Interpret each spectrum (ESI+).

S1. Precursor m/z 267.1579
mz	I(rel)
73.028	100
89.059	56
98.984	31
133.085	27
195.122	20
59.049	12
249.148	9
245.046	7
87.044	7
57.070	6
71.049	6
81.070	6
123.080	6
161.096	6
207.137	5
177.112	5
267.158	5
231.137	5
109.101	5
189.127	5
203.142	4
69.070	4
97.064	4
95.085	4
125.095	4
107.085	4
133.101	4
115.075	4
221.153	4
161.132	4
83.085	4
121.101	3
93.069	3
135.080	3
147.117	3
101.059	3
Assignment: Ion C15H23O4+, likely [M+H]+ of C15H22O4; structure open. Estimated probability 0.95. Retention 1382 s.
Peak assignments: 57.070 C4H9+; 59.049 C3H7O+; 69.070 C5H9+ (C10H14O4 lost); 71.049 C4H7O+ (C11H16O3 lost); 73.028 C3H5O2+ (C12H18O2 lost); 81.070 C6H9+ (C9H14O4 lost); 87.044 C4H7O2+ (C11H16O2 lost); 95.085 C7H11+ (C8H12O4 lost); 97.064 C6H9O+ (C9H14O3 lost); 109.101 C8H13+ (C7H10O4 lost); 123.080 C8H11O+ (C7H12O3 lost); 125.095 C8H13O+ (C7H10O3 lost); 161.096 C11H13O+ (C4H10O3 lost); 189.127 C13H17O+ (C2H6O3 lost); 203.142 C14H19O+ (CH2O2 + H2O lost); 207.137 C13H19O2+ (C2H4O2 lost); 231.137 C15H19O2+ (2 H2O lost); 249.148 C15H21O3+ (H2O lost); 267.158 C15H23O4+ (precursor)

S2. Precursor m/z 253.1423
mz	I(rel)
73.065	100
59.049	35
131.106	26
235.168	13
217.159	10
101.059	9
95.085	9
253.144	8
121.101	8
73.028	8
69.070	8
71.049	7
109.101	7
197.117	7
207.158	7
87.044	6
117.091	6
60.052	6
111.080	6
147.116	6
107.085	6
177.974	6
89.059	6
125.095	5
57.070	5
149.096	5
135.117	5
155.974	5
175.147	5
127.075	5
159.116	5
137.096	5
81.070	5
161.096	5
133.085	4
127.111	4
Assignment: Ion C14H21O4+, likely [M+H]+ of C14H20O4; structure open. Estimated probability 0.95. Retention 1383 s.
Peak assignments: 57.070 C4H9+ (C10H12O4 lost); 59.049 C3H7O+ (C11H14O3 lost); 69.070 C5H9+ (C9H12O4 lost); 71.049 C4H7O+ (C10H14O3 lost); 73.028 C3H5O2+ (C11H16O2 lost); 73.065 C4H9O+ (C10H12O3 lost); 81.070 C6H9+ (C8H12O4 lost); 87.044 C4H7O2+ (C10H14O2 lost); 95.085 C7H11+ (C7H10O4 lost); 101.059 C5H9O2+ (C9H12O2 lost); 107.085 C8H11+ (C6H10O4 lost); 109.101 C8H13+ (C6H8O4 lost); 111.080 C7H11O+ (C7H10O3 lost); 117.091 C6H13O2+ (C8H8O2 lost); 121.101 C9H13+ (C5H8O4 lost); 125.095 C8H13O+ (C6H8O3 lost); 127.075 C7H11O2+ (C7H10O2 lost); 127.111 C8H15O+ (C6H6O3 lost); 131.106 C7H15O2+ (C7H6O2 lost); 135.117 C10H15+ (C4H6O4 lost); 137.096 C9H13O+ (C5H8O3 lost); 147.116 C11H15+ (C3H6O4 lost); 149.096 C10H13O+ (C4H8O3 lost); 159.116 C12H15+ (C2H6O4 lost); 161.096 C11H13O+ (C3H8O3 lost); 175.147 C13H19+ (CH2O4 lost); 197.117 C11H17O3+ (C3H4O lost); 253.144 C14H21O4+ (precursor)

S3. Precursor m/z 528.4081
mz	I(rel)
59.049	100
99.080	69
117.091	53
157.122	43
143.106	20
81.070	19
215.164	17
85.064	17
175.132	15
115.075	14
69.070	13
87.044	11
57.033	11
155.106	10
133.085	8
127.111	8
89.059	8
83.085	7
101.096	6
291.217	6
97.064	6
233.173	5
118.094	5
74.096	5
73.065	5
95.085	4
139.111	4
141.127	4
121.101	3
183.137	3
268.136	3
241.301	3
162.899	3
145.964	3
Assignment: Ion C26H58NO9+, likely [M+NH4]+ of C26H54O9; structure open. Estimated probability 0.95. Retention 1383 s.
Peak assignments: 57.033 C3H5O+; 59.049 C3H7O+; 69.070 C5H9+; 73.065 C4H9O+; 81.070 C6H9+; 83.085 C6H11+; 85.064 C5H9O+; 87.044 C4H7O2+; 89.059 C4H9O2+; 97.064 C6H9O+; 99.080 C6H11O+; 101.096 C6H13O+; 115.075 C6H11O2+; 117.091 C6H13O2+; 127.111 C8H15O+; 133.085 C6H13O3+; 143.106 C8H15O2+; 155.106 C9H15O2+; 157.122 C9H17O2+; 175.132 C9H19O3+; 215.164 C12H23O3+; 233.173 C12H25O4+

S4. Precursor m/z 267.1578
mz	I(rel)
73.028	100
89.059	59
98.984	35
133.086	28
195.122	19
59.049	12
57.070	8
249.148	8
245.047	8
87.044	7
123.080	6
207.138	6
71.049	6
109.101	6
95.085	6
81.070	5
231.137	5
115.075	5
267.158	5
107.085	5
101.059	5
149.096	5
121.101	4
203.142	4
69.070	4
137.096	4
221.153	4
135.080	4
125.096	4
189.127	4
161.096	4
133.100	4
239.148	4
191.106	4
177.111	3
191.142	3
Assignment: Ion C15H23O4+, likely [M+H]+ of C15H22O4; structure open. Estimated probability 0.95. Retention 1383 s.
Peak assignments: 57.070 C4H9+; 59.049 C3H7O+; 69.070 C5H9+ (C10H14O4 lost); 71.049 C4H7O+ (C11H16O3 lost); 73.028 C3H5O2+ (C12H18O2 lost); 81.070 C6H9+ (C9H14O4 lost); 87.044 C4H7O2+ (C11H16O2 lost); 95.085 C7H11+ (C8H12O4 lost); 101.059 C5H9O2+ (C10H14O2 lost); 107.085 C8H11+ (C7H12O4 lost); 109.101 C8H13+ (C7H10O4 lost); 115.075 C6H11O2+ (C9H12O2 lost); 121.101 C9H13+ (C6H10O4 lost); 123.080 C8H11O+ (C7H12O3 lost); 149.096 C10H13O+ (C5H10O3 lost); 203.142 C14H19O+ (CH2O2 + H2O lost); 207.138 C13H19O2+ (C2H4O2 lost); 231.137 C15H19O2+ (2 H2O lost); 249.148 C15H21O3+ (H2O lost); 267.158 C15H23O4+ (precursor)

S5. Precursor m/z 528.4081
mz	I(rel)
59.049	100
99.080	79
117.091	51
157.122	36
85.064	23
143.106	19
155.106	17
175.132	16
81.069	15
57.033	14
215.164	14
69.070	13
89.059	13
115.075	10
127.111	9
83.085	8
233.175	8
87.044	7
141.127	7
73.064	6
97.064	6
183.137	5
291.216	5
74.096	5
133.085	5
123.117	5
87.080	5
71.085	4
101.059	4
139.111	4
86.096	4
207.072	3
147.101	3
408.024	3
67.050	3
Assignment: Ion C26H58NO9+, likely [M+NH4]+ of C26H54O9; structure open. Estimated probability 0.95. Retention 1384 s.
Peak assignments: 57.033 C3H5O+; 59.049 C3H7O+; 69.070 C5H9+; 73.064 C4H9O+; 81.069 C6H9+; 83.085 C6H11+; 85.064 C5H9O+; 87.044 C4H7O2+; 87.080 C5H11O+; 89.059 C4H9O2+; 97.064 C6H9O+; 99.080 C6H11O+; 115.075 C6H11O2+; 117.091 C6H13O2+; 123.117 C9H15+; 127.111 C8H15O+; 133.085 C6H13O3+; 141.127 C9H17O+; 143.106 C8H15O2+; 155.106 C9H15O2+; 157.122 C9H17O2+; 175.132 C9H19O3+; 183.137 C11H19O2+; 215.164 C12H23O3+; 233.175 C12H25O4+

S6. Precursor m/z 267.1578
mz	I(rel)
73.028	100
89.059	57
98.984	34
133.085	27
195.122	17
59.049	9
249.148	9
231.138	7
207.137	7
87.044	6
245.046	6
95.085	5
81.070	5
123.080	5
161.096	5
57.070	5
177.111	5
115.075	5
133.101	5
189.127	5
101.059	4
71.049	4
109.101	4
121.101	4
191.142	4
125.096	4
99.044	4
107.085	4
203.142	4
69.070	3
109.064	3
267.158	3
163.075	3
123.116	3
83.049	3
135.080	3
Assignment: Ion C15H23O4+, likely [M+H]+ of C15H22O4; structure open. Estimated probability 0.95. Retention 1384 s.
Peak assignments: 57.070 C4H9+; 59.049 C3H7O+; 71.049 C4H7O+ (C11H16O3 lost); 73.028 C3H5O2+ (C12H18O2 lost); 81.070 C6H9+ (C9H14O4 lost); 87.044 C4H7O2+ (C11H16O2 lost); 95.085 C7H11+ (C8H12O4 lost); 101.059 C5H9O2+ (C10H14O2 lost); 115.075 C6H11O2+ (C9H12O2 lost); 123.080 C8H11O+ (C7H12O3 lost); 133.101 C10H13+ (C5H10O4 lost); 161.096 C11H13O+ (C4H10O3 lost); 189.127 C13H17O+ (C2H6O3 lost); 207.137 C13H19O2+ (C2H4O2 lost); 231.138 C15H19O2+ (2 H2O lost); 249.148 C15H21O3+ (H2O lost); 267.158 C15H23O4+ (precursor)

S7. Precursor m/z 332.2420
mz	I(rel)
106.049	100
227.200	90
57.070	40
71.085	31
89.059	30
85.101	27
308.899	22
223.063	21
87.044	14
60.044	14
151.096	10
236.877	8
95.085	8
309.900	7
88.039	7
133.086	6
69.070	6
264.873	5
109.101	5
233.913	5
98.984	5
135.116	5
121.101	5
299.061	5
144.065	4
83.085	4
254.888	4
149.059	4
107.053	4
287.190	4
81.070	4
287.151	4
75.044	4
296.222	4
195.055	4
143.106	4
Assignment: Ion C17H34NO5+, likely [M+H]+ of C17H33NO5; structure open. Estimated probability 0.95. Retention 1384 s.
Peak assignments: 57.070 C4H9+; 60.044 C2H6NO+; 69.070 C5H9+; 71.085 C5H11+; 83.085 C6H11+; 85.101 C6H13+; 87.044 C4H7O2+; 88.039 C3H6NO2+; 95.085 C7H11+; 106.049 C3H8NO3+; 109.101 C8H13+; 121.101 C9H13+; 135.116 C10H15+ (C7H19NO5 lost); 144.065 C6H10NO3+ (C11H24O2 lost); 149.059 C9H9O2+ (C8H25NO3 lost); 151.096 C6H15O4+ (C11H19NO lost); 227.200 C14H27O2+ (C3H7NO3 lost)

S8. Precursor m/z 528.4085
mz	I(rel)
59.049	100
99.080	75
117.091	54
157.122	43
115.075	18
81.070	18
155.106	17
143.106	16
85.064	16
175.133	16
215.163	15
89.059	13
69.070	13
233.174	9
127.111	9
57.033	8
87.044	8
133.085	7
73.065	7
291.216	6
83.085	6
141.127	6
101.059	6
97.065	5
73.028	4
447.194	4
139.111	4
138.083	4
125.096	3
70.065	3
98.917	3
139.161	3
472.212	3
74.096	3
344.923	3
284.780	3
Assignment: Ion C26H58NO9+, likely [M+NH4]+ of C26H54O9; structure open. Estimated probability 0.95. Retention 1385 s.
Peak assignments: 57.033 C3H5O+; 59.049 C3H7O+; 69.070 C5H9+; 73.028 C3H5O2+; 73.065 C4H9O+; 81.070 C6H9+; 83.085 C6H11+; 85.064 C5H9O+; 87.044 C4H7O2+; 89.059 C4H9O2+; 97.065 C6H9O+; 99.080 C6H11O+; 101.059 C5H9O2+; 115.075 C6H11O2+; 117.091 C6H13O2+; 127.111 C8H15O+; 133.085 C6H13O3+; 141.127 C9H17O+; 143.106 C8H15O2+; 155.106 C9H15O2+; 157.122 C9H17O2+; 175.133 C9H19O3+; 215.163 C12H23O3+; 233.174 C12H25O4+

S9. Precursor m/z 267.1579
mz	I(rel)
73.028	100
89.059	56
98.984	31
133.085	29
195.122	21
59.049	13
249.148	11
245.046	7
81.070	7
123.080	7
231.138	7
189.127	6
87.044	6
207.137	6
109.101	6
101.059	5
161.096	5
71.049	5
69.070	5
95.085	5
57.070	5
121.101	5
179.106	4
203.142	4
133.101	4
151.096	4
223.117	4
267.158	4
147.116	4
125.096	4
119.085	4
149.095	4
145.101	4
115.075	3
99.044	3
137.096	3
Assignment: Ion C15H23O4+, likely [M+H]+ of C15H22O4; structure open. Estimated probability 0.95. Retention 1385 s.
Peak assignments: 57.070 C4H9+; 59.049 C3H7O+; 69.070 C5H9+ (C10H14O4 lost); 71.049 C4H7O+ (C11H16O3 lost); 73.028 C3H5O2+ (C12H18O2 lost); 81.070 C6H9+ (C9H14O4 lost); 87.044 C4H7O2+ (C11H16O2 lost); 95.085 C7H11+ (C8H12O4 lost); 101.059 C5H9O2+ (C10H14O2 lost); 109.101 C8H13+ (C7H10O4 lost); 121.101 C9H13+ (C6H10O4 lost); 123.080 C8H11O+ (C7H12O3 lost); 133.101 C10H13+ (C5H10O4 lost); 151.096 C6H15O4+ (C9H8 lost); 161.096 C11H13O+ (C4H10O3 lost); 179.106 C11H15O2+ (C4H8O2 lost); 189.127 C13H17O+ (C2H6O3 lost); 203.142 C14H19O+ (CH2O2 + H2O lost); 207.137 C13H19O2+ (C2H4O2 lost); 231.138 C15H19O2+ (2 H2O lost); 249.148 C15H21O3+ (H2O lost); 267.158 C15H23O4+ (precursor)

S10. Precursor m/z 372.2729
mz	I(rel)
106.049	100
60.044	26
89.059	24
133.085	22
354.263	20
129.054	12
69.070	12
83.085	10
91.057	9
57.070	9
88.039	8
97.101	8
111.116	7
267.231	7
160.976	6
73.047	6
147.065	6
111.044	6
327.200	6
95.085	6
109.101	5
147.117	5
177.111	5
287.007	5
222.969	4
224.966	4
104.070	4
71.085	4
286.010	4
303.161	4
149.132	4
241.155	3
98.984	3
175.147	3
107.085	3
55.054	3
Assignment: Ion C20H38NO5+, likely [M+H]+ of C20H37NO5; structure open. Class: Carboxylic acids and derivatives. Estimated probability 1.00. Retention 1385 s.
Peak assignments: 57.070 C4H9+; 60.044 C2H6NO+; 69.070 C5H9+; 71.085 C5H11+; 83.085 C6H11+; 88.039 C3H6NO2+; 95.085 C7H11+; 97.101 C7H13+; 104.070 C4H10NO2+; 106.049 C3H8NO3+; 109.101 C8H13+; 111.044 C6H7O2+; 111.116 C8H15+; 129.054 C6H9O3+; 147.065 C6H11O4+; 147.117 C11H15+; 267.231 C17H31O2+ (C3H7NO3 lost); 354.263 C20H36NO4+ (H2O lost)

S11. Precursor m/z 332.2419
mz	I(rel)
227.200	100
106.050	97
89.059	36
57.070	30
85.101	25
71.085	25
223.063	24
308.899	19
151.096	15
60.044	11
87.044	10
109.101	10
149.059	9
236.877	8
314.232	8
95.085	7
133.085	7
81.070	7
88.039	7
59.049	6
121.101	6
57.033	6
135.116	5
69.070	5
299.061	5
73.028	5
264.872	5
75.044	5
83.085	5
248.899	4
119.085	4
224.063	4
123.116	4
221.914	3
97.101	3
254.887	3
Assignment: Ion C17H34NO5+, likely [M+H]+ of C17H33NO5; structure open. Estimated probability 0.96. Retention 1385 s.
Peak assignments: 57.033 C3H5O+; 57.070 C4H9+; 59.049 C3H7O+; 60.044 C2H6NO+; 69.070 C5H9+; 71.085 C5H11+; 73.028 C3H5O2+; 75.044 C3H7O2+; 81.070 C6H9+; 83.085 C6H11+; 85.101 C6H13+; 87.044 C4H7O2+; 88.039 C3H6NO2+; 95.085 C7H11+; 106.050 C3H8NO3+; 109.101 C8H13+; 119.085 C9H11+; 121.101 C9H13+; 135.116 C10H15+ (C7H19NO5 lost); 149.059 C9H9O2+ (C8H25NO3 lost); 151.096 C6H15O4+ (C11H19NO lost); 227.200 C14H27O2+ (C3H7NO3 lost); 314.232 C17H32NO4+ (H2O lost)

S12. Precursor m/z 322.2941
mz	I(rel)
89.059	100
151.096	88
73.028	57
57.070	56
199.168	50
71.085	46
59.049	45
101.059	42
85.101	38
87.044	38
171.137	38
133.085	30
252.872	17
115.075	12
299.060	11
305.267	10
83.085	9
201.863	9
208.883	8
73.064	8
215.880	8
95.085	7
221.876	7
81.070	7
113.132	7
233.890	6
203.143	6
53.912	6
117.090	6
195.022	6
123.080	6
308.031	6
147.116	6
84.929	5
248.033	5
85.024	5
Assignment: Ion C17H40NO4+, likely [M+NH4]+ of C17H36O4; structure open. Class: Organooxygen compounds. Estimated probability 0.97. Retention 1385 s.
Peak assignments: 57.070 C4H9+; 59.049 C3H7O+; 71.085 C5H11+; 73.028 C3H5O2+; 73.064 C4H9O+; 81.070 C6H9+; 83.085 C6H11+; 85.101 C6H13+; 87.044 C4H7O2+; 95.085 C7H11+; 101.059 C5H9O2+; 113.132 C8H17+; 115.075 C6H11O2+; 117.090 C6H13O2+; 123.080 C8H11O+ (C9H29NO3 lost); 147.116 C11H15+ (C6H25NO4 lost); 151.096 C6H15O4+ (C11H25N lost); 171.137 C10H19O2+ (C7H21NO2 lost); 305.267 C17H37O4+ (NH3 lost)

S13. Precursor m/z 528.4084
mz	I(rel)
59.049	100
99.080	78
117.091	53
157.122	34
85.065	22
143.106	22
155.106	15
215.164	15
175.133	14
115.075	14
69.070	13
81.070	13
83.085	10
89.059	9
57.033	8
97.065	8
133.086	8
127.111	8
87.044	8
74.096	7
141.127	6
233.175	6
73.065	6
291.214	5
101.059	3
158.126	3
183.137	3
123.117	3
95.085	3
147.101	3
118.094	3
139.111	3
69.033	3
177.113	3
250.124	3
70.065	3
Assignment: Ion C26H58NO9+, likely [M+NH4]+ of C26H54O9; structure open. Estimated probability 0.95. Retention 1385 s.
Peak assignments: 57.033 C3H5O+; 59.049 C3H7O+; 69.070 C5H9+; 73.065 C4H9O+; 81.070 C6H9+; 83.085 C6H11+; 85.065 C5H9O+; 87.044 C4H7O2+; 89.059 C4H9O2+; 97.065 C6H9O+; 99.080 C6H11O+; 115.075 C6H11O2+; 117.091 C6H13O2+; 127.111 C8H15O+; 133.086 C6H13O3+; 141.127 C9H17O+; 143.106 C8H15O2+; 155.106 C9H15O2+; 157.122 C9H17O2+; 175.133 C9H19O3+; 215.164 C12H23O3+; 233.175 C12H25O4+

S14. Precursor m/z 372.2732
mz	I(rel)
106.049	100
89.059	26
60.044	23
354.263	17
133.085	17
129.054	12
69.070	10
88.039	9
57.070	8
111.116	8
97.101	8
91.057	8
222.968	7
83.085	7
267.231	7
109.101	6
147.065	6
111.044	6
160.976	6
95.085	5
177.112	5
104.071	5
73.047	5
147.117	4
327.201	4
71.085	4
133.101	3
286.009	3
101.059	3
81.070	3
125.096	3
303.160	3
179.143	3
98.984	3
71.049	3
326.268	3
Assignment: Ion C20H38NO5+, likely [M+H]+ of C20H37NO5; structure open. Class: Carboxylic acids and derivatives. Estimated probability 1.00. Retention 1386 s.
Peak assignments: 57.070 C4H9+; 60.044 C2H6NO+; 69.070 C5H9+; 83.085 C6H11+; 88.039 C3H6NO2+; 95.085 C7H11+; 97.101 C7H13+; 104.071 C4H10NO2+; 106.049 C3H8NO3+; 109.101 C8H13+; 111.044 C6H7O2+; 111.116 C8H15+; 129.054 C6H9O3+; 147.065 C6H11O4+; 147.117 C11H15+; 267.231 C17H31O2+ (C3H7NO3 lost); 354.263 C20H36NO4+ (H2O lost)

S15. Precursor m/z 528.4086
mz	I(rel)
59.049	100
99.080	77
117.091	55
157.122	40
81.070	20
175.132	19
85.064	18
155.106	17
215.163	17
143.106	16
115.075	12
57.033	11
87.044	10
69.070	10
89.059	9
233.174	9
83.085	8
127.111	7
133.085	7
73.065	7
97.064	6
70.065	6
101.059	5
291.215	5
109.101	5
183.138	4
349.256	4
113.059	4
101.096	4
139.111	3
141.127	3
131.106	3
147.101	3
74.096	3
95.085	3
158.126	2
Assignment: Ion C26H58NO9+, likely [M+NH4]+ of C26H54O9; structure open. Estimated probability 0.95. Retention 1386 s.
Peak assignments: 57.033 C3H5O+; 59.049 C3H7O+; 69.070 C5H9+; 73.065 C4H9O+; 81.070 C6H9+; 83.085 C6H11+; 85.064 C5H9O+; 87.044 C4H7O2+; 89.059 C4H9O2+; 97.064 C6H9O+; 99.080 C6H11O+; 101.059 C5H9O2+; 109.101 C8H13+; 115.075 C6H11O2+; 117.091 C6H13O2+; 127.111 C8H15O+; 133.085 C6H13O3+; 143.106 C8H15O2+; 155.106 C9H15O2+; 157.122 C9H17O2+; 175.132 C9H19O3+; 183.138 C11H19O2+; 215.163 C12H23O3+; 233.174 C12H25O4+

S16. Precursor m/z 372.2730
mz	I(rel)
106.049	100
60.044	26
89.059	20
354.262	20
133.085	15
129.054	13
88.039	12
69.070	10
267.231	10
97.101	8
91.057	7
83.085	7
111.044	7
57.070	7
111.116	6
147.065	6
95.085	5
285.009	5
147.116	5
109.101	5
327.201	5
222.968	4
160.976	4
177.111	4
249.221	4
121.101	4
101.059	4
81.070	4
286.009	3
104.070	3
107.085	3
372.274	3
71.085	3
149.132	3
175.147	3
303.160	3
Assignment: Ion C20H38NO5+, likely [M+H]+ of C20H37NO5; structure open. Class: Carboxylic acids and derivatives. Estimated probability 1.00. Retention 1387 s.
Peak assignments: 57.070 C4H9+; 60.044 C2H6NO+; 69.070 C5H9+; 83.085 C6H11+; 88.039 C3H6NO2+; 95.085 C7H11+; 97.101 C7H13+; 106.049 C3H8NO3+; 109.101 C8H13+; 111.044 C6H7O2+; 111.116 C8H15+; 129.054 C6H9O3+; 147.065 C6H11O4+; 147.116 C11H15+; 267.231 C17H31O2+ (C3H7NO3 lost); 354.262 C20H36NO4+ (H2O lost); 372.274 C20H38NO5+ (precursor)

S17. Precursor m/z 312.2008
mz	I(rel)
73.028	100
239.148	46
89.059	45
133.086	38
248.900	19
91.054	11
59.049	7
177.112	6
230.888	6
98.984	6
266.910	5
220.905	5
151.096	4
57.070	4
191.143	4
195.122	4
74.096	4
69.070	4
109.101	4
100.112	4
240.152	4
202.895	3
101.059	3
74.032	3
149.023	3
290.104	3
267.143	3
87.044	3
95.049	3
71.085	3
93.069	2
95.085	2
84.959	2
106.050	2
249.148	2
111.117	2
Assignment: Ion C13H30NO7+, likely [M+NH4]+ of C13H26O7; structure open. Estimated probability 0.96. Retention 1387 s.
Peak assignments: 57.070 C4H9+; 59.049 C3H7O+; 73.028 C3H5O2+; 89.059 C4H9O2+; 91.054 C7H7+; 133.086 C6H13O3+ (C7H17NO4 lost); 151.096 C6H15O4+ (C7H15NO3 lost); 177.112 C8H17O4+ (C5H13NO3 lost); 239.148 C10H23O6+ (C3H7NO lost)

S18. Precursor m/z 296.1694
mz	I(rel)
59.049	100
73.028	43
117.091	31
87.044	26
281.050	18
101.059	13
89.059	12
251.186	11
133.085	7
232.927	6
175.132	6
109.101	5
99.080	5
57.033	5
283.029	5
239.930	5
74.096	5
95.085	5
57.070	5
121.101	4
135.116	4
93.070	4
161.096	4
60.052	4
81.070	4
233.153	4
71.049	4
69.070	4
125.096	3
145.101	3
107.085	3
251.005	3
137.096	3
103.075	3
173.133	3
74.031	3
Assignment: Ion C12H26NO7+, likely [M+NH4]+ of C12H22O7; structure open. Estimated probability 0.95. Retention 1388 s.
Peak assignments: 57.033 C3H5O+; 57.070 C4H9+; 59.049 C3H7O+; 73.028 C3H5O2+; 87.044 C4H7O2+; 89.059 C4H9O2+; 93.070 C7H9+; 95.085 C7H11+; 99.080 C6H11O+ (C6H15NO6 lost); 101.059 C5H9O2+ (C7H17NO5 lost); 109.101 C8H13+ (C4H13NO7 lost); 117.091 C6H13O2+ (C6H13NO5 lost); 121.101 C9H13+ (C3H13NO7 lost); 133.085 C6H13O3+ (C6H13NO4 lost); 135.116 C10H15+ (C2H11NO7 lost); 161.096 C11H13O+ (CH13NO6 lost); 175.132 C9H19O3+ (C3H7NO4 lost)

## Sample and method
Source: Archangium primigenium
Acquired on: Orbitrap Fusion
This injection: method: Orbitrap Fusion
Study: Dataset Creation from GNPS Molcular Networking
Tags: Archangium
